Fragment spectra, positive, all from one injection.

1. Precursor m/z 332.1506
tall [>33%]: [149.060 [C9H9O2+]]
medium [8-33%]: [105.033 [C7H5O+ benzoyl], 150.064, 315.128]
short [<8%]: [106.040, 151.095, 263.947, 285.281, 287.094 [C16H15O5+], 315.068]
Assignment: [M+NH4]+ of C18H18O5: Diethylene glycol dibenzoate, O=C(OCCOCCOC(=O)c1ccccc1)c1ccccc1. Likely class: Benzene and substituted derivatives. Retention 3.0 min.
Possible structures for C18H18O5 [M+NH4]+ (probability): Diethylene glycol dibenzoate, O=C(OCCOCCOC(=O)c1ccccc1)c1ccccc1 0.95 | not listed 0.05

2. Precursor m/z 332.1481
tall [>33%]: [149.060 [C9H9O2+]]
medium [8-33%]: [105.029, 149.032, 150.061, 315.123 [C18H19O5+]]
short [<8%]: [267.150, 330.139]
Assignment: [M+NH4]+ of C18H18O5: Diethylene glycol dibenzoate, O=C(OCCOCCOC(=O)c1ccccc1)c1ccccc1. Likely class: Benzene and substituted derivatives. Retention 3.6 min.
Possible structures for C18H18O5 [M+NH4]+ (probability): Diethylene glycol dibenzoate, O=C(OCCOCCOC(=O)c1ccccc1)c1ccccc1 0.95 | not listed 0.05

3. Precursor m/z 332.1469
tall [>33%]: [149.059 [C9H9O2+]]
medium [8-33%]: [105.032 [C7H5O+ benzoyl], 150.064, 315.125 [C18H19O5+]]
short [<8%]: [89.059, 106.035, 150.046]
Assignment: [M+NH4]+ of C18H18O5: Diethylene glycol dibenzoate, O=C(OCCOCCOC(=O)c1ccccc1)c1ccccc1. Likely class: Benzene and substituted derivatives. Retention 3.6 min.
Possible structures for C18H18O5 [M+NH4]+ (probability): Diethylene glycol dibenzoate, O=C(OCCOCCOC(=O)c1ccccc1)c1ccccc1 0.96 | not listed 0.04

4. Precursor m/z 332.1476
tall [>33%]: [149.059 [C9H9O2+]]
medium [8-33%]: [149.032, 150.061]
short [<8%]: [105.006, 105.034, 150.042, 315.133]
Assignment: [M+NH4]+ of C18H18O5: Diethylene glycol dibenzoate, O=C(OCCOCCOC(=O)c1ccccc1)c1ccccc1. Likely class: Benzene and substituted derivatives. Retention 4.1 min.
Possible structures for C18H18O5 [M+NH4]+ (probability): Diethylene glycol dibenzoate, O=C(OCCOCCOC(=O)c1ccccc1)c1ccccc1 0.95 | not listed 0.05

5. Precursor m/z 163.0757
tall [>33%]: [105.033 [C7H5O+], 163.074 [precursor]]
medium [8-33%]: [139.984]
Assignment: The ion is C10H11O2+. Retention 4.8 min.
Possible structures (probability): Benzoylacetone, CC(=O)CC(=O)c1ccccc1 as [M+H]+ 0.15 | Allyl benzoate, C=CCOC(=O)c1ccccc1 as [M+H]+ 0.15 | 3-hydroxypropyl benzoate, O=C(OCCCO)c1ccccc1 as [M+H-H2O]+ 0.04 | not listed 0.66

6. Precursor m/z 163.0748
tall [>33%]: [105.032 [C7H5O+], 106.040, 163.075 [precursor]]
medium [8-33%]: [160.910]
Assignment: Likely formula C10H10O2 ([M+H]+, ion C10H11O2+). Retention 5.3 min.
Possible structures for C10H10O2 [M+H]+ (probability): Benzoylacetone, CC(=O)CC(=O)c1ccccc1 0.37 | Allyl benzoate, C=CCOC(=O)c1ccccc1 0.13 | 1-(7-methoxycyclohepta-1,3,4,6-tetraen-1-yl)ethanone, COC1=CC=C=CC=C1C(C)=O 0.08 | not listed 0.42

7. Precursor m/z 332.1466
tall [>33%]: [149.059 [C9H9O2+]]
medium [8-33%]: [149.006, 150.067]
short [<8%]: [105.012, 150.048, 197.004, 264.888, 315.070, 315.126 [C18H19O5+], 330.181]
Assignment: The ion is C18H22NO5+. Retention 6.3 min.

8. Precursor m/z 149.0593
tall [>33%]: [149.060 [precursor]]
medium [8-33%]: [105.034 [C7H5O+]]
short [<8%]: [131.054]
Assignment: Likely formula C9H8O2 ([M+H]+, ion C9H9O2+). Retention 6.7 min.
Possible structures for C9H8O2 [M+H]+ (probability): 8aH-chromen-4-ol, OC1=C2C=CC=CC2OC=C1 0.08 | Cinnamic acid, O=C(O)C=Cc1ccccc1 0.06 | not listed 0.86

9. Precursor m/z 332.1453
tall [>33%]: [149.059 [C9H9O2+]]
medium [8-33%]: [149.038, 257.179]
short [<8%]: [150.060, 207.074, 245.152 [C16H21O2+], 296.100]
Assignment: The ion is C18H22NO5+. Retention 6.9 min.
Possible structures for C18H18O5 [M+NH4]+ (probability): Diethylene glycol dibenzoate, O=C(OCCOCCOC(=O)c1ccccc1)c1ccccc1 0.30 | not listed 0.70

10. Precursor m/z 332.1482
tall [>33%]: [149.061 [C9H9O2+]]
medium [8-33%]: [105.032 [C7H5O+ benzoyl], 149.022 [C8H5O3+]]
short [<8%]: [120.983, 150.064, 194.897, 315.132, 316.123]
Assignment: [M+NH4]+ of C18H18O5: Diethylene glycol dibenzoate, O=C(OCCOCCOC(=O)c1ccccc1)c1ccccc1. Likely class: Benzene and substituted derivatives. Retention 7.0 min.
Possible structures for C18H18O5 [M+NH4]+ (probability): Diethylene glycol dibenzoate, O=C(OCCOCCOC(=O)c1ccccc1)c1ccccc1 0.95 | not listed 0.05

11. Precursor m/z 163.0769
tall [>33%]: [163.076 [precursor]]
medium [8-33%]: [105.032 [C7H5O+]]
short [<8%]: [106.042]
Assignment: The ion is C10H11O2+. Retention 7.6 min.
Possible structures for C10H10O2 [M+H]+ (probability): Benzoylacetone, CC(=O)CC(=O)c1ccccc1 0.31 | Allyl benzoate, C=CCOC(=O)c1ccccc1 0.14 | not listed 0.55

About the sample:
Mass spectrometer: maXis
Study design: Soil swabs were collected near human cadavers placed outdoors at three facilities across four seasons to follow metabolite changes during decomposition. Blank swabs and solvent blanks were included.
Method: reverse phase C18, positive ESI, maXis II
Run type: blank
Title: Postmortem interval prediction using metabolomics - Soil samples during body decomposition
